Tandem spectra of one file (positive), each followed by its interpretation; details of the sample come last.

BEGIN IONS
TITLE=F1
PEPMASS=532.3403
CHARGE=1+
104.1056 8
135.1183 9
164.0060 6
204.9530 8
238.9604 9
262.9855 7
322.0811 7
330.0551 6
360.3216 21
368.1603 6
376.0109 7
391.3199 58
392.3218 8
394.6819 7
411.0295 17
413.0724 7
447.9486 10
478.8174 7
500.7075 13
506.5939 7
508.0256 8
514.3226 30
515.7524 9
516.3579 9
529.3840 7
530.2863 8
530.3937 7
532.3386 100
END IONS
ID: Level 3: LPE 22:3 | C27H50NO7P | [M+H]+. Retention time: 552 s.
Annotated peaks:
  532.3386 precursor
  514.3226 C27H49NO6P+ loss of H2O
  391.3199 C25H43O3+

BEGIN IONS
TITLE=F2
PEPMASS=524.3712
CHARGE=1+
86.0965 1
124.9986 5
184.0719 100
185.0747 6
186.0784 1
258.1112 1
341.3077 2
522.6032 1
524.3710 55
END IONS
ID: Composition C26H55NO7P+; not identified further. Retention time: 544 s.
Annotated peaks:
  524.3710 precursor
  184.0719 C5H15NO4P+
  124.9986 C2H6O4P+

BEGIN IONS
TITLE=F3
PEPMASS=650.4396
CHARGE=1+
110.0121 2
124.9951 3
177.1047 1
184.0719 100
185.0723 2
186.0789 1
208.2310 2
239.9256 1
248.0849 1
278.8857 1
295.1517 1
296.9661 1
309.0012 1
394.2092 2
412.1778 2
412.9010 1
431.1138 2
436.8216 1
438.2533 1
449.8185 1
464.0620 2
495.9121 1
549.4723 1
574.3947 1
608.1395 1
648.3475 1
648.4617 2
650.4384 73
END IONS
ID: Composition C33H65NO9P+; not identified further. Retention time: 580 s.
Annotated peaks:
  650.4384 precursor
  184.0719 C5H15NO4P+

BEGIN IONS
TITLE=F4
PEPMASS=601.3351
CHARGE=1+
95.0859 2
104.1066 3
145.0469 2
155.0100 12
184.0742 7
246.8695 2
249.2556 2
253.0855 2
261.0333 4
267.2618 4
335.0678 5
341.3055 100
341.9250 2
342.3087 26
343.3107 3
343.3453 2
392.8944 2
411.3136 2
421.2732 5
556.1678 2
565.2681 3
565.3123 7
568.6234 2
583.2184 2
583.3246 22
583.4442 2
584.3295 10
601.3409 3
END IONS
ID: [M+H]+ of LPI 18:0, C27H53O12P. Retention time: 566 s.
Annotated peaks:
  583.3246 C27H52O11P+ loss of H2O
  565.3123 C27H50O10P+ loss of 2 H2O
  341.3055 C21H41O3+
  155.0100 C3H8O5P+

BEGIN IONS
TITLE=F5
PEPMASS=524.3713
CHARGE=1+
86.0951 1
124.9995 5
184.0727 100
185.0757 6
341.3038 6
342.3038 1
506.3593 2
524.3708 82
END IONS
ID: Composition C26H55NO7P+; not identified further. Retention time: 545 s.
Annotated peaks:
  524.3708 precursor
  341.3038 C21H41O3+
  184.0727 C5H15NO4P+
  124.9995 C2H6O4P+

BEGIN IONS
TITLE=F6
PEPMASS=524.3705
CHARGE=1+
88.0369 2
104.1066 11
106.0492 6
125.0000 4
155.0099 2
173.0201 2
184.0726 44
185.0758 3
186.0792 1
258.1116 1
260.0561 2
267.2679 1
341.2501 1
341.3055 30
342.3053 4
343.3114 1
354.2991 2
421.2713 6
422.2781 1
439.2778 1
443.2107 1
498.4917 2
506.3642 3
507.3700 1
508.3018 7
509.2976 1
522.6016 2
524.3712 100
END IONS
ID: Fragments are those of a lysophosphatidylcholine. Mass fits LPC 18:0, C26H54NO7P, as [M+H]+. Retention time: 557 s.
Annotated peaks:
  524.3712 precursor
  184.0726 C5H15NO4P+
  173.0201 C3H10O6P+
  155.0099 C3H8O5P+
  125.0000 C2H6O4P+
  106.0492 C3H8NO3+
  104.1066 C5H14NO+

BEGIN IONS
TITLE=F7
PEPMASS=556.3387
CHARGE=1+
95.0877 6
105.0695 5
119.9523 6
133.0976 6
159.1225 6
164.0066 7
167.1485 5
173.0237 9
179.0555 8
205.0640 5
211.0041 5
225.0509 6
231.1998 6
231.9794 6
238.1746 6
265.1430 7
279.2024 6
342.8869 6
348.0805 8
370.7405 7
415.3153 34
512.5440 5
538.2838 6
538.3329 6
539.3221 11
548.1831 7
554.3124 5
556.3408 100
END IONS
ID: [M+H]+ of LPE 24:5, C29H50NO7P (rule-based lipid annotation). Retention time: 545 s.
Annotated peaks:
  556.3408 precursor
  415.3153 C27H43O3+
  265.1430 C15H21O4+
  225.0509 C7H14O6P+
  205.0640 C15H9O+
  179.0555 C9H9NO3+•
  105.0695 C8H9+

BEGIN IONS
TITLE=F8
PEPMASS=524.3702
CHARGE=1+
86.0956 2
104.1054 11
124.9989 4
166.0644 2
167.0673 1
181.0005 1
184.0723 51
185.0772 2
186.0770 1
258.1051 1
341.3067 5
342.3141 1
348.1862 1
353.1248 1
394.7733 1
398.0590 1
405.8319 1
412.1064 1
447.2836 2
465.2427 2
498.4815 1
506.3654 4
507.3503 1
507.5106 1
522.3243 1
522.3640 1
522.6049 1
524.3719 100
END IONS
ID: Fragments are those of a lysophosphatidylcholine. Mass fits LPC 18:0, C26H54NO7P, as [M+H]+. Branching and the place of the chain on the backbone are not determined. Retention time: 552 s.
Annotated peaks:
  524.3719 precursor
  184.0723 C5H15NO4P+
  124.9989 C2H6O4P+
  104.1054 C5H14NO+
  86.0956 C5H12N+

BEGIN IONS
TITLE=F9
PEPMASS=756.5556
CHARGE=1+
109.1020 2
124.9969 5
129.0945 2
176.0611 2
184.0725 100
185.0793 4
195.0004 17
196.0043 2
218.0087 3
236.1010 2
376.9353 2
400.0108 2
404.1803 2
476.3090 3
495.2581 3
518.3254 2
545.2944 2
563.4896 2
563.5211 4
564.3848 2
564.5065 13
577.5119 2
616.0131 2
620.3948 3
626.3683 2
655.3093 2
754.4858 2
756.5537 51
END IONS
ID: Level 3: PC 34:3 | C42H78NO8P | [M+H]+. Sum composition; the individual chains are not resolved. Retention time: 590 s.
Annotated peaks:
  756.5537 precursor
  564.5065 C32H71NO4P+
  185.0793 C9H13O4+
  184.0725 C5H15NO4P+

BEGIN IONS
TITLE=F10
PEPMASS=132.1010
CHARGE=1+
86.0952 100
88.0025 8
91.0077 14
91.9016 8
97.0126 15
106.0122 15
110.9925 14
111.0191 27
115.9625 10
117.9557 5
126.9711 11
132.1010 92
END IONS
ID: Likely formula C6H13NO2 ([M+H]+, ion C6H14NO2+). Retention time: 599 s.
Structure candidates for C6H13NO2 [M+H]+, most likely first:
  Leucine, CC(C)CC(N)C(=O)O (0.22)
  Isoleucine, CCC(C)C(N)C(=O)O (0.09)
  something else (0.69)
Annotated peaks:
  132.1010 precursor
  86.0952 C5H12N+ loss of CH2O2

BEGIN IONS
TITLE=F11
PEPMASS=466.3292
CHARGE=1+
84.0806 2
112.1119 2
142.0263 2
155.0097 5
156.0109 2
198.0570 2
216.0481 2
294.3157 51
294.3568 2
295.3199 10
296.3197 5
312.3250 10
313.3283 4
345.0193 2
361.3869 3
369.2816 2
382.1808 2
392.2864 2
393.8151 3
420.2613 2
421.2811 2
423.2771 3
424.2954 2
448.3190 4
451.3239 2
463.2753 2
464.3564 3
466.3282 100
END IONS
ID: Likely formula C23H48NO6P ([M+H]+, ion C23H49NO6P+). Retention time: 565 s.
Structure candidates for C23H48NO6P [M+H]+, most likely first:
  CCCCCCCCC=CCCCCCCCCNCCOP(=O)(O)OCC(O)CO (in silico) (0.09)
  something else (0.91)
Annotated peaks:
  466.3282 precursor
  448.3190 C23H47NO5P+ loss of H2O
  312.3250 C20H42NO+
  294.3157 C20H40N+
  155.0097 C3H8O5P+
  142.0263 C2H9NO4P+

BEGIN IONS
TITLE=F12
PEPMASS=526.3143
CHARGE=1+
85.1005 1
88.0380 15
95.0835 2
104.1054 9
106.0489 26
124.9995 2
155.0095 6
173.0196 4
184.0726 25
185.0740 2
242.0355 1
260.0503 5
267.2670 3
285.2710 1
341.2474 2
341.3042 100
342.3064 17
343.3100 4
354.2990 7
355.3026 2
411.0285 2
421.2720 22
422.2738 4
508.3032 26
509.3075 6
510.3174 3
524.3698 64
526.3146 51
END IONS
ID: [M+H]+ of LPS 18:0, C24H48NO9P. Retention time: 559 s.
Annotated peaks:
  526.3146 precursor
  508.3032 C24H47NO8P+ loss of H2O
  421.2720 C21H42O6P+
  354.2990 C21H40NO3+
  341.3042 C21H41O3+
  260.0503 C6H15NO8P+
  184.0726 C5H15NO4P+
  173.0196 C3H10O6P+
  155.0095 C3H8O5P+
  106.0489 C3H8NO3+
  104.1054 C5H14NO+
  88.0380 C3H6NO2+

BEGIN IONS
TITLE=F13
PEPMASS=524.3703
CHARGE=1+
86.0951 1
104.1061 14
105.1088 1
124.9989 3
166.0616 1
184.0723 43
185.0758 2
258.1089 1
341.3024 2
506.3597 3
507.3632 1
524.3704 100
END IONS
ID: lysophosphatidylcholine; LPC 18:0; C26H54NO7P; [M+H]+. Retention time: 554 s.
Annotated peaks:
  524.3704 precursor
  506.3597 C26H53NO6P+ loss of H2O
  184.0723 C5H15NO4P+
  124.9989 C2H6O4P+
  104.1061 C5H14NO+

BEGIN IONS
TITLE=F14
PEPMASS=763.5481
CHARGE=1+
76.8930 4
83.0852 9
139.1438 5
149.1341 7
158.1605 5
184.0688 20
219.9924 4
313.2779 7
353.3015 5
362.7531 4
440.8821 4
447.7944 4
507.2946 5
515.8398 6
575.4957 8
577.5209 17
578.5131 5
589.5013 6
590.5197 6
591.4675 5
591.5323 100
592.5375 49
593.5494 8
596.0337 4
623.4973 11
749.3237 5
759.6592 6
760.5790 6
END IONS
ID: Likely formula C41H79O10P ([M+H]+, ion C41H80O10P+). Retention time: 602 s.
Annotated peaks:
  623.4973 C34H72O7P+
  593.5494 C38H73O4+
  591.5323 C38H71O4+
  591.4675 C33H68O6P+
  589.5013 C34H69O7+
  353.3015 C22H41O3+
  83.0852 C6H11+

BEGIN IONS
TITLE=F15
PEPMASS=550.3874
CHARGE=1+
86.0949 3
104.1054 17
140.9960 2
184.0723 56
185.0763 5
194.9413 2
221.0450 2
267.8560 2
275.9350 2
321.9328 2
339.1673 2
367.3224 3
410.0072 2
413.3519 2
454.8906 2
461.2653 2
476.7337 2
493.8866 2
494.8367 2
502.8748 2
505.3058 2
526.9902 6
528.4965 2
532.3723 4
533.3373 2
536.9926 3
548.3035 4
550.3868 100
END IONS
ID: Fragments are those of a lysophosphatidylcholine. Mass fits LPC 20:1, C28H56NO7P, as [M+H]+. Double-bond position and branching are not determined. Retention time: 564 s.
Annotated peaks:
  550.3868 precursor
  532.3723 C28H55NO6P+ loss of H2O
  184.0723 C5H15NO4P+
  104.1054 C5H14NO+
  86.0949 C5H12N+

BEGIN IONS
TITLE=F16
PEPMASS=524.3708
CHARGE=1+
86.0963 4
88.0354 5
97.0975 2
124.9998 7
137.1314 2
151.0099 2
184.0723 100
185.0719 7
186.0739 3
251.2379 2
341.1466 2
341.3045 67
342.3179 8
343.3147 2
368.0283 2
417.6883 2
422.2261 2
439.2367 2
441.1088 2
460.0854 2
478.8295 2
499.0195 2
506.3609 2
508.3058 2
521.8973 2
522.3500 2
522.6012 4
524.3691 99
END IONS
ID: Composition C26H55NO7P+; not identified further. Retention time: 548 s.
Annotated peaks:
  524.3691 precursor
  341.3045 C21H41O3+
  184.0723 C5H15NO4P+
  124.9998 C2H6O4P+

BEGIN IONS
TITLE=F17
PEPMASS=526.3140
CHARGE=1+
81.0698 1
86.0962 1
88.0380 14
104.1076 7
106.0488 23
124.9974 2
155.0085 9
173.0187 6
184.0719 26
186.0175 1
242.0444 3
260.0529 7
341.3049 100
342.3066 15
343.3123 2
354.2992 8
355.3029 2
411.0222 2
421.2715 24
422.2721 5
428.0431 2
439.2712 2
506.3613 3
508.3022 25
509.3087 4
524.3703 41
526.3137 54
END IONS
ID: [M+H]+ of LPS 18:0, C24H48NO9P. Retention time: 561 s.
Annotated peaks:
  526.3137 precursor
  508.3022 C24H47NO8P+ loss of H2O
  421.2715 C21H42O6P+
  354.2992 C21H40NO3+
  341.3049 C21H41O3+
  184.0719 C5H15NO4P+
  173.0187 C3H10O6P+
  155.0085 C3H8O5P+
  106.0488 C3H8NO3+
  104.1076 C5H14NO+
  88.0380 C3H6NO2+

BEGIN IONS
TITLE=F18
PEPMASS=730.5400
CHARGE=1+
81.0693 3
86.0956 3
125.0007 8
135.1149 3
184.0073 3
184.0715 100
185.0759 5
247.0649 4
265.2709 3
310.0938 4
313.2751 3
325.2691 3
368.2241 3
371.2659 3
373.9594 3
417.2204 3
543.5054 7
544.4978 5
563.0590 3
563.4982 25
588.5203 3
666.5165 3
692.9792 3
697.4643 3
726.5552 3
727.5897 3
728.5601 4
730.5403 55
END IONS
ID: [M+H]+ of PC 32:2, C40H76NO8P (rule-based lipid annotation). Sum composition; the individual chains are not resolved. Retention time: 602 s.
Annotated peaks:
  730.5403 precursor
  563.4982 C36H67O4+
  184.0715 C5H15NO4P+

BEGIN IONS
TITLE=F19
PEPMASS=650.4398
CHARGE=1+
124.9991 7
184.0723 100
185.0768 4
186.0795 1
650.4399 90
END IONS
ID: Composition C33H65NO9P+; not identified further. Retention time: 583 s.
Annotated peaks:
  650.4399 precursor
  184.0723 C5H15NO4P+
  124.9991 C2H6O4P+

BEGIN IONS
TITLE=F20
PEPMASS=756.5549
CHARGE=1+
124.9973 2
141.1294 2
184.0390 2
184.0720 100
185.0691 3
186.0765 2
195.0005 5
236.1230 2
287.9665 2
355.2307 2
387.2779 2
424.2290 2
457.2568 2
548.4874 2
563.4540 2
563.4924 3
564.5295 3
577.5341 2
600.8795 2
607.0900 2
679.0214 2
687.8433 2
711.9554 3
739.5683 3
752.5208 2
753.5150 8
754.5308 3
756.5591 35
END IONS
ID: [M+H]+ of PC 34:3, C42H78NO8P (rule-based lipid annotation). Retention time: 584 s.
Annotated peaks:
  184.0720 C5H15NO4P+

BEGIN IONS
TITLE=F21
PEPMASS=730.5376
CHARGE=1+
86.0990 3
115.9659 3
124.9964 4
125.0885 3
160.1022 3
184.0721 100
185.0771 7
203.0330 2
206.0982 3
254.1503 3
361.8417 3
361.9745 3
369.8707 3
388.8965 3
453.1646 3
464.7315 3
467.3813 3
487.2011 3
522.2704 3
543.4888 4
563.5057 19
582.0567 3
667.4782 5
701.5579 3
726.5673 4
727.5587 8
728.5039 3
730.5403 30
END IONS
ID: Fragments are those of a phosphatidylcholine. Mass fits PC 32:2, C40H76NO8P, as [M+H]+. Only the total of carbons and double bonds is known. Retention time: 597 s.
Annotated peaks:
  730.5403 precursor
  563.5057 C39H65NO+•
  184.0721 C5H15NO4P+

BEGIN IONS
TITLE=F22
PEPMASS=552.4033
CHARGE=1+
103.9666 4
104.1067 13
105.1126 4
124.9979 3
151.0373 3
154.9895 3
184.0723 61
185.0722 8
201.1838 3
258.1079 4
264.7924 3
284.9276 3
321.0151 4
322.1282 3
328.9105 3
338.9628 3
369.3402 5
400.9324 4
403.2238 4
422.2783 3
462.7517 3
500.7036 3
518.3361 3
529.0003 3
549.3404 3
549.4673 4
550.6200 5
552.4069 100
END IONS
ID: Fragments are those of a lysophosphatidylcholine. Mass fits LPC 20:0, C28H58NO7P, as [M+H]+. Retention time: 604 s.
Annotated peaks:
  258.1079 C8H21NO6P+
  201.1838 C12H25O2+
  184.0723 C5H15NO4P+
  154.9895 C6H4O3P+
  151.0373 C8H7O3+
  104.1067 C5H14NO+

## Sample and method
Source: Mus musculus
Acquired on: maXis
This injection: health: autism spectrum disorder model
Study: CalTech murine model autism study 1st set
